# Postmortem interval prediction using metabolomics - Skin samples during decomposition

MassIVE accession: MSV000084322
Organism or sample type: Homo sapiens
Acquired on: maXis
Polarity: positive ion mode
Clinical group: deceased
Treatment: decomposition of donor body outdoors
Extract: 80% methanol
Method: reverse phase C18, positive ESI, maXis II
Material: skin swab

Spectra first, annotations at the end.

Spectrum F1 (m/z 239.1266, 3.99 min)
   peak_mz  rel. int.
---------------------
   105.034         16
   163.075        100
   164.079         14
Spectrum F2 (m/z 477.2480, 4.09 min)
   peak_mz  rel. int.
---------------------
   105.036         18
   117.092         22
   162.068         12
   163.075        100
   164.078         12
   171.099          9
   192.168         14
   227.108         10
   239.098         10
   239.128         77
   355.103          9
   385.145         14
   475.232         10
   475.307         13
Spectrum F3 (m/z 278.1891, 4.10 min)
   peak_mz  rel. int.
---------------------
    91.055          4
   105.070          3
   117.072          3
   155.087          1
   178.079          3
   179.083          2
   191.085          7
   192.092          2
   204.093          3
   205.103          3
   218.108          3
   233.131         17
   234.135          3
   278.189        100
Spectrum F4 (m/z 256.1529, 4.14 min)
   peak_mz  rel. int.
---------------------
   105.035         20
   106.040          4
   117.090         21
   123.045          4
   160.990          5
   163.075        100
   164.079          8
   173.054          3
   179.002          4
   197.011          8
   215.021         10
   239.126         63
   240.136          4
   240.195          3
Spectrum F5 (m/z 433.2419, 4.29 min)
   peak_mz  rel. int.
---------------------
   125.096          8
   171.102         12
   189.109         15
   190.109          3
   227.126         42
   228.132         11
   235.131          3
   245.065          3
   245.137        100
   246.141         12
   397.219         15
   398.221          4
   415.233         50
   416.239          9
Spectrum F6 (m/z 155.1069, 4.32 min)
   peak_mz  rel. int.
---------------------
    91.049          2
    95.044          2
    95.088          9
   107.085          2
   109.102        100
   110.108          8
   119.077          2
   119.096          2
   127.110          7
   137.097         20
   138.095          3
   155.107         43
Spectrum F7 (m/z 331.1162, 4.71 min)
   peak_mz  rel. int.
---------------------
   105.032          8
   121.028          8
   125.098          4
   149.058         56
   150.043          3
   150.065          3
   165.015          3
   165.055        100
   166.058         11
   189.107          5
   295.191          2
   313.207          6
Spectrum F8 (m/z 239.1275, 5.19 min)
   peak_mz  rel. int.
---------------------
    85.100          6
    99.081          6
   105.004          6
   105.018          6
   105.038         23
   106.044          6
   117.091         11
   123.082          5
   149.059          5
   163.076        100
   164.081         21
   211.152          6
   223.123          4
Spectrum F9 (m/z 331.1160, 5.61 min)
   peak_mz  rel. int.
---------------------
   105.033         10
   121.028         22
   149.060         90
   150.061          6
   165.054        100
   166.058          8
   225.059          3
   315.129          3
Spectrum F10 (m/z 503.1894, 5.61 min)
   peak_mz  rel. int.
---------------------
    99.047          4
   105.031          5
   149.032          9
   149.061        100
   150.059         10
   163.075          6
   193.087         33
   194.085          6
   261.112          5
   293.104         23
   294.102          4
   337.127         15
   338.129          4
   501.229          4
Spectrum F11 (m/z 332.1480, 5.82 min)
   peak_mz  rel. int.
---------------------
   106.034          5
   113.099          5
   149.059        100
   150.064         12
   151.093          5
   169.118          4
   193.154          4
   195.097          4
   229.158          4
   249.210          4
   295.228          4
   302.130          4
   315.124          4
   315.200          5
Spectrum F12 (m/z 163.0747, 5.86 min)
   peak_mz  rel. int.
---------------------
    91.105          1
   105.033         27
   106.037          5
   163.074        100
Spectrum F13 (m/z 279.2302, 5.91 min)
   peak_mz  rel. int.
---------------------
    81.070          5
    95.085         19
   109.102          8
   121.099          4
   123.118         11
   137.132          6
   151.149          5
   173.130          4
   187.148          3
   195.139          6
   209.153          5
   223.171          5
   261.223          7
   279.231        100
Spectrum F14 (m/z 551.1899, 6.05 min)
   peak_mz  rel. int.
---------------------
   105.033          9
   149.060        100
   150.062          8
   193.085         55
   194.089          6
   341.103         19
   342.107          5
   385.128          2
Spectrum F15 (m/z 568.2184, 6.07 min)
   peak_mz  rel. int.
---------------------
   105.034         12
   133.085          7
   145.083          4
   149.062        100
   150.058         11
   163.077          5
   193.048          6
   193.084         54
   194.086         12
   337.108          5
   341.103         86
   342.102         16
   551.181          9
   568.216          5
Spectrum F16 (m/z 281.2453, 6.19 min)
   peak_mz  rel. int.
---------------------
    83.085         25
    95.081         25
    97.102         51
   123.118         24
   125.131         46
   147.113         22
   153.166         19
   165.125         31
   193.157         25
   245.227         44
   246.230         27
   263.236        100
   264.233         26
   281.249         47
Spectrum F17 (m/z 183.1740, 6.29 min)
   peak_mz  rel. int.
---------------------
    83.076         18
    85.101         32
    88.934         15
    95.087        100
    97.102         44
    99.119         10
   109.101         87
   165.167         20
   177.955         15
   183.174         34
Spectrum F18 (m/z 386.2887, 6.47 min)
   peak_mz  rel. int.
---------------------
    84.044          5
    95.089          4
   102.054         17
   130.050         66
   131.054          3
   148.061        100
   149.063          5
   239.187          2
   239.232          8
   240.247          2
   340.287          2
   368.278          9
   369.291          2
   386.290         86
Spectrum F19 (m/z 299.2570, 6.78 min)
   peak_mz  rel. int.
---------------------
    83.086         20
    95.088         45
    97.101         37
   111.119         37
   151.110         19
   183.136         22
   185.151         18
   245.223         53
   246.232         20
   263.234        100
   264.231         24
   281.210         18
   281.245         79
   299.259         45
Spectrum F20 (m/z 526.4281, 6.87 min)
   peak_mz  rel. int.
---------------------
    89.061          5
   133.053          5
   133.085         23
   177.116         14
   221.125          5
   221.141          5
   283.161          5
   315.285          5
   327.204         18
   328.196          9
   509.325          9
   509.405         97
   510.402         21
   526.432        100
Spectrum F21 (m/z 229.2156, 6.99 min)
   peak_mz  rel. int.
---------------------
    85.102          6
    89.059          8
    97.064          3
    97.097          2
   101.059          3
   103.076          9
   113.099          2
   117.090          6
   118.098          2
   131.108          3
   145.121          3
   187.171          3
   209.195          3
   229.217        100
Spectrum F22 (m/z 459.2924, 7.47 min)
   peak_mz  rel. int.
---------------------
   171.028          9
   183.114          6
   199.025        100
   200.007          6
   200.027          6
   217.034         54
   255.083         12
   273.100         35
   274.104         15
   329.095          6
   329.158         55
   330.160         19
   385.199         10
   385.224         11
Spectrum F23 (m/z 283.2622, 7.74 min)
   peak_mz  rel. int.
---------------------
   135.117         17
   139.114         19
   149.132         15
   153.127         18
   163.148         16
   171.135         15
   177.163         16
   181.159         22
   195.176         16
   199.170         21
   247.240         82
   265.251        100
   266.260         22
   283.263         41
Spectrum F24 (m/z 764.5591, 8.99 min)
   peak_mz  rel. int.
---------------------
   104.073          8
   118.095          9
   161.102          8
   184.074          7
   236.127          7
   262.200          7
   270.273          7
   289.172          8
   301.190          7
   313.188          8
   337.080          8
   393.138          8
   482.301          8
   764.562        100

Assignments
F1 (239.1266): C13H19O4+; most likely C13H18O4 as [M+H]+. No structure assigned. Class: Benzene and substituted derivatives.
Peak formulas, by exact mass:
  105.034 C7H5O+
  163.075 C10H11O2+ loss of C3H8O2
Possible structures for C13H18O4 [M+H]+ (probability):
  1-(2-hydroxypropoxy)propan-2-yl benzoate, CC(O)COCC(C)OC(=O)c1ccccc1 0.30
  3-(3-hydroxypropoxy)propyl benzoate, O=C(OCCCOCCCO)c1ccccc1 0.12
  2-(2-hydroxypropoxy)propyl benzoate, CC(O)COC(C)COC(=O)c1ccccc1 0.06
  1-(1-hydroxypropan-2-yloxy)propan-2-yl benzoate, CC(CO)OCC(C)OC(=O)c1ccccc1 0.06
  2-(1-hydroxypropan-2-yloxy)propyl benzoate, CC(CO)OC(C)COC(=O)c1ccccc1 0.03
  other 0.43
F2 (477.2480): C26H37O8+; most likely C13H18O4 as [2M+H]+. No structure assigned. Class: Benzene and substituted derivatives. This ion alone may not settle the call.
Peak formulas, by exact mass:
  117.092 C6H13O2+
  163.075 C10H11O2+
  227.108 C15H15O2+
  239.128 C13H19O4+
F3 (278.1891): Composition C20H24N+; not identified further. Class: Dibenzocycloheptenes.
Peak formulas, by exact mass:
  91.055 C7H7+
  105.070 C8H9+
  117.072 C9H9+
  155.087 C12H11+
  191.085 C15H11+ loss of C5H13N
  205.103 C16H13+ loss of C4H11N
  233.131 C18H17+ loss of C2H7N
  278.189 C20H24N+ precursor
F4 (256.1529): C13H22NO4+; most likely C13H18O4 as [M+NH4]+. No structure assigned. Class: Benzene and substituted derivatives.
Peak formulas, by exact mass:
  105.035 C7H5O+
  117.090 C6H13O2+
  163.075 C10H11O2+ loss of C3H11NO2
  239.126 C13H19O4+ loss of NH3
Possible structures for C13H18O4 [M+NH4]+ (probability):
  1-(2-hydroxypropoxy)propan-2-yl benzoate, CC(O)COCC(C)OC(=O)c1ccccc1 0.28
  1-(1-hydroxypropan-2-yloxy)propan-2-yl benzoate, CC(CO)OCC(C)OC(=O)c1ccccc1 0.09
  2-(2-hydroxypropoxy)propyl benzoate, CC(O)COC(C)COC(=O)c1ccccc1 0.07
  2-(1-hydroxypropan-2-yloxy)propyl benzoate, CC(CO)OC(C)COC(=O)c1ccccc1 0.03
  other 0.53
F5 (433.2419): Ion formula probably C21H37O9+.
Peak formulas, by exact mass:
  125.096 C8H13O+
  171.102 C9H15O3+
  227.126 C12H19O4+
  245.137 C12H21O5+
  397.219 C21H33O7+ loss of 2 H2O
  415.233 C21H35O8+ loss of H2O
F6 (155.1069): C9H15O2+; most likely C9H14O2 as [M+H]+. No structure assigned.
Peak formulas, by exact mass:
  109.102 C8H13+ loss of CH2O2
  127.110 C8H15O+ loss of CO
  137.097 C9H13O+ loss of H2O
  155.107 C9H15O2+ precursor
Possible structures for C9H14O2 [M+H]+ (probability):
  2-nonen-4-olide, CCCCCC1C=CC(=O)O1 0.43
  2-butan-2-yl-2,3-dihydropyran-6-one, CCC(C)C1CC=CC(=O)O1 0.05
  2-butyl-3-methyl-2H-furan-5-one, CCCCC1OC(=O)C=C1C 0.03
  other 0.49
F7 (331.1162): C18H19O6+; most likely C18H18O6 as [M+H]+. No structure assigned. Class: Benzene and substituted derivatives.
Peak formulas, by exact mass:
  105.032 C7H5O+
  121.028 C7H5O2+
  125.098 C8H13O+
  149.058 C9H9O2+
  165.055 C9H9O3+
Possible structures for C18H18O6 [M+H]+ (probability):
  O=C(OCCOCCOC(=O)c1ccc(O)cc1)c1ccccc1 (in silico) 0.17
  O=C(OCCOCCOC(=O)c1ccccc1O)c1ccccc1 (in silico) 0.06
  other 0.77
F8 (239.1275): C13H19O4+; most likely C13H18O4 as [M+H]+. No structure assigned. Class: Benzene and substituted derivatives.
Peak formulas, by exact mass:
  85.100 C6H13+
  99.081 C6H11O+
  105.018 C3H5O4+
  117.091 C6H13O2+
  123.082 C8H11O+
  149.059 C9H9O2+ loss of C4H10O2
  163.076 C10H11O2+ loss of C3H8O2
Possible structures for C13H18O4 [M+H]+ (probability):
  1-(2-hydroxypropoxy)propan-2-yl benzoate, CC(O)COCC(C)OC(=O)c1ccccc1 0.30
  3-(3-hydroxypropoxy)propyl benzoate, O=C(OCCCOCCCO)c1ccccc1 0.12
  2-(2-hydroxypropoxy)propyl benzoate, CC(O)COC(C)COC(=O)c1ccccc1 0.06
  1-(1-hydroxypropan-2-yloxy)propan-2-yl benzoate, CC(CO)OCC(C)OC(=O)c1ccccc1 0.06
  2-(1-hydroxypropan-2-yloxy)propyl benzoate, CC(CO)OC(C)COC(=O)c1ccccc1 0.03
  other 0.43
F9 (331.1160): C18H19O6+; most likely C18H18O6 as [M+H]+. No structure assigned. Class: Benzene and substituted derivatives.
Peak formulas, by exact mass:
  105.033 C7H5O+
  121.028 C7H5O2+
  149.060 C9H9O2+
  165.054 C9H9O3+
Possible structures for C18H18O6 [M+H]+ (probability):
  O=C(OCCOCCOC(=O)c1ccc(O)cc1)c1ccccc1 (in silico) 0.15
  O=C(OCCOCCOC(=O)c1ccccc1O)c1ccccc1 (in silico) 0.03
  other 0.82
F10 (503.1894): C26H31O10+; most likely C26H30O10 as [M+H]+. No structure assigned.
Peak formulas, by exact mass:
  149.061 C9H9O2+
  163.075 C10H11O2+
  193.087 C11H13O3+
  261.112 C15H17O4+
  293.104 C15H17O6+
  337.127 C17H21O7+
Possible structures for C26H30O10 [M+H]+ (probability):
  O=C(CCC(=O)OCCOCCOC(=O)c1ccccc1)OCCOCCOC(=O)c1ccccc1 (in silico) 0.22
  other 0.78
F11 (332.1480): Composition C18H22NO5+; not identified further.
Peak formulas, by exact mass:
  149.059 C9H9O2+
F12 (163.0747): Composition C10H11O2+; not identified further. May be an in-source fragment.
Peak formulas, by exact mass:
  105.033 C7H5O+ loss of C3H6O
  163.074 C10H11O2+ precursor
F13 (279.2302): Composition C18H31O2+; not identified further.
Peak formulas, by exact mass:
  81.070 C6H9+
  95.085 C7H11+
  109.102 C8H13+
  123.118 C9H15+
  137.132 C10H17+
  151.149 C11H19+
  195.139 C12H19O2+ loss of C6H12
  209.153 C13H21O2+ loss of C5H10
  223.171 C14H23O2+ loss of C4H8
  261.223 C18H29O+ loss of H2O
  279.231 C18H31O2+ precursor
F14 (551.1899): C30H31O10+; most likely C30H30O10 as [M+H]+. No structure assigned. Class: Benzene and substituted derivatives.
Peak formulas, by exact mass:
  105.033 C7H5O+
  149.060 C9H9O2+
  193.085 C11H13O3+
  341.103 C19H17O6+
Possible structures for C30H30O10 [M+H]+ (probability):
  O=C(OCCOCCOC(=O)c1ccccc1C(=O)OCCOCCOC(=O)c1ccccc1)c1ccccc1 (in silico) 0.22
  other 0.78
F15 (568.2184): C30H34NO10+; most likely C30H30O10 as [M+NH4]+. No structure assigned.
Peak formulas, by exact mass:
  105.034 C7H5O+
  133.085 C6H13O3+
  149.062 C9H9O2+
  163.077 C10H11O2+
  193.048 C10H9O4+
  193.084 C11H13O3+
  337.108 C20H17O5+
  341.103 C19H17O6+
  568.216 C30H34NO10+ precursor
Possible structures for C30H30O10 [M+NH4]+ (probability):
  O=C(OCCOCCOC(=O)c1ccccc1C(=O)OCCOCCOC(=O)c1ccccc1)c1ccccc1 (in silico) 0.15
  O=C(OCCOCCOC(=O)c1ccc(C(=O)OCCOCCOC(=O)c2ccccc2)cc1)c1ccccc1 (in silico) 0.04
  other 0.81
F16 (281.2453): Composition C18H33O2+; not identified further.
Peak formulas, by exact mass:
  83.085 C6H11+
  97.102 C7H13+
  123.118 C9H15+
  125.131 C9H17+
  245.227 C18H29+ loss of 2 H2O
  263.236 C18H31O+ loss of H2O
  281.249 C18H33O2+ precursor
F17 (183.1740): Composition C12H23O+; not identified further.
Peak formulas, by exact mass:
  85.101 C6H13+ loss of C6H10O
  95.087 C7H11+ loss of C5H12O
  97.102 C7H13+ loss of C5H10O
  99.119 C7H15+ loss of C5H8O
  109.101 C8H13+ loss of C4H10O
  183.174 C12H23O+ precursor
F18 (386.2887): [M+H]+ of C21H39NO5; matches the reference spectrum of CCCCCCCCCCCCCCCC(=O)NC(CCC(=O)O)C(=O)O. Branching and double-bond position are not determined by this spectrum.
Peak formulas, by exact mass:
  84.044 C4H6NO+
  102.054 C4H8NO2+
  130.050 C5H8NO3+
  148.061 C5H10NO4+
  386.290 C21H40NO5+ precursor
F19 (299.2570): Composition C18H35O3+; not identified further.
Peak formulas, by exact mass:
  83.086 C6H11+
  97.101 C7H13+
  183.136 C11H19O2+
  263.234 C18H31O+ loss of 2 H2O
  281.245 C18H33O2+ loss of H2O
  299.259 C18H35O3+ precursor
Possible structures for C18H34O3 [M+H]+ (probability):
  FA 18:1+1O, CCCCCCCCC1OC1CCCCCCCC(=O)O 0.12
  other 0.88
F20 (526.4281): Composition C27H60NO8+; not identified further. Class: Organooxygen compounds.
Peak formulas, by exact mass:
  327.204 C14H31O8+
  328.196 C13H30NO8+
  509.405 C27H57O8+ loss of NH3
  510.402 C26H56NO8+ loss of CH4
  526.432 C27H60NO8+ precursor
F21 (229.2156): Composition C14H29O2+; not identified further.
Peak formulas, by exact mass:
  85.102 C6H13+
  97.064 C6H9O+
  101.059 C5H9O2+
  103.076 C5H11O2+
  117.090 C6H13O2+
  131.108 C7H15O2+ loss of C7H14
  145.121 C8H17O2+ loss of C6H12
  187.171 C11H23O2+ loss of C3H6
  229.217 C14H29O2+ precursor
Possible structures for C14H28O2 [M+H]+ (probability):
  Myristic acid, CCCCCCCCCCCCCC(=O)O 0.21
  Ethyl dodecanoate, CCCCCCCCCCCC(=O)OCC 0.13
  Methyl tridecanoate, CCCCCCCCCCCCC(=O)OC 0.07
  other 0.59
F22 (459.2924): C24H43O8+; most likely C24H42O8 as [M+H]+. No structure assigned. Class: Carboxylic acids and derivatives.
Peak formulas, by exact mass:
  171.028 C7H7O5+
  199.025 C8H7O6+
  217.034 C8H9O7+
  273.100 C12H17O7+
  329.158 C16H25O7+
  385.224 C20H33O7+ loss of C4H10O
Possible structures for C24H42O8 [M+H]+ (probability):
  tetrabutyl butane-1,2,3,4-tetracarboxylate, CCCCOC(=O)CC(C(=O)OCCCC)C(CC(=O)OCCCC)C(=O)OCCCC 0.40
  tetrakis(2-methylpropyl) butane-1,2,3,4-tetracarboxylate, CC(C)COC(=O)CC(C(=O)OCC(C)C)C(CC(=O)OCC(C)C)C(=O)OCC(C)C 0.10
  tetrabutan-2-yl butane-1,2,3,4-tetracarboxylate, CCC(C)OC(=O)CC(C(=O)OC(C)CC)C(CC(=O)OC(C)CC)C(=O)OC(C)CC 0.04
  tetrabutyl butane-1,2,2,4-tetracarboxylate, CCCCOC(=O)CCC(CC(=O)OCCCC)(C(=O)OCCCC)C(=O)OCCCC 0.04
  other 0.42
F23 (283.2622): Composition C18H35O2+; not identified further.
Peak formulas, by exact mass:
  135.117 C10H15+
  149.132 C11H17+
  153.127 C10H17O+
  181.159 C12H21O+
  195.176 C13H23O+ loss of C5H12O
  199.170 C12H23O2+ loss of C6H12
  247.240 C18H31+ loss of 2 H2O
  265.251 C18H33O+ loss of H2O
  283.263 C18H35O2+ precursor
F24 (764.5591): ether phosphatidylcholine; PC O-36:6; C44H78NO7P; [M+H]+. Only the total of carbons and double bonds is known.
Peak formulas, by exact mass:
  236.127 C13H18NO3+
  262.200 C13H28NO4+
  301.190 C16H30O3P+
  482.301 C26H45NO5P+
  764.562 C44H79NO7P+ precursor
